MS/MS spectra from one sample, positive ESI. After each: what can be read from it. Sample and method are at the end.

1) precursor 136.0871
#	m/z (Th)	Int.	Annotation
1	54.034	69	C3H4N+
2	55.042	104
3	56.050	129	C3H6N+
4	68.050	121	C4H6N+
5	93.045	135	C5H5N2+
6	94.052	93	C5H6N2+•
7	95.060	483	C5H7N2+
8	96.055	124	C4H6N3+
9	96.068	444
10	97.076	65	C5H9N2+
11	109.076	490	C6H9N2+
12	111.055	135
13	134.071	121
14	136.087	999	C7H10N3+ (precursor)
Annotation: Composition C7H10N3+; not identified further. Retention 485 s.

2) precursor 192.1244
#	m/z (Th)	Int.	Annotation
1	67.029	493	C3H3N2+
2	68.050	321	C4H6N+
3	109.076	388	C6H9N2+
4	110.071	504	C5H8N3+
5	112.087	269	C5H10N3+
6	124.087	360	C6H10N3+
7	125.082	327	C5H9N4+
8	136.087	518	C7H10N3+
9	149.082	901	C7H9N4+
10	150.086	340
11	150.102	392	C8H12N3+
12	151.098	583	C7H11N4+
13	175.098	358	C9H11N4+
14	192.125	999	C9H14N5+ (precursor)
Annotation: Tentative composition C9H14N5+. Retention 486 s.

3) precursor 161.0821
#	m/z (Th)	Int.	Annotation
1	54.034	195	C3H4N+
2	79.029	190	C4H3N2+
3	80.037	412	C4H4N2+•
4	81.045	223	C4H5N2+
5	82.053	229
6	93.045	238	C5H5N2+
7	120.056	825	C6H6N3+
8	121.063	999	C6H7N3+•
9	122.071	477	C6H8N3+
10	123.079	221
11	134.071	127	C7H8N3+
12	136.087	237
13	138.066	182
14	161.082	831	C8H9N4+ (precursor)
Annotation: Composition C8H9N4+; not identified further. Retention 486 s.

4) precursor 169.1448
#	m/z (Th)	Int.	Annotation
1	59.061	682	C2H7N2+
2	83.060	758	C4H7N2+
3	97.076	322	C5H9N2+
4	99.092	226	C5H11N2+
5	109.065	272
6	110.071	254	C5H8N3+
7	111.092	818	C6H11N2+
8	112.087	218	C5H10N3+
9	124.087	999	C6H10N3+
10	125.107	244	C7H13N2+
11	126.086	424
12	126.103	272	C6H12N3+
13	152.118	367	C8H14N3+
14	169.145	443	C8H17N4+ (precursor)
Annotation: Likely formula C8H16N4 ([M+H]+, ion C8H17N4+). Retention 489 s.

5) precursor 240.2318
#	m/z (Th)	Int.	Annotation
1	55.055	235	C4H7+
2	57.070	132	C4H9+
3	60.045	293	C2H6NO+
4	69.070	755	C5H9+
5	71.086	131	C5H11+
6	83.086	328	C6H11+
7	85.101	179	C6H13+
8	97.101	327	C7H13+
9	100.112	132	C6H14N+
10	111.117	251	C8H15+
11	125.133	117	C9H17+
12	198.222	830	C13H28N+
13	200.093	194
14	240.232	999	C15H30NO+ (precursor)
Annotation: Composition C15H30NO+; not identified further. Retention 492 s.

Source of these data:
Species: Homo sapiens
Acquired on: Q Exactive
Study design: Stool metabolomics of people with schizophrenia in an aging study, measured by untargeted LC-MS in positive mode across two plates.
Sample metadata: method: positive mode, Q Exactive; clinical group: schizophrenia; material: stool
Dataset: Schizophrenia and aging study
Repository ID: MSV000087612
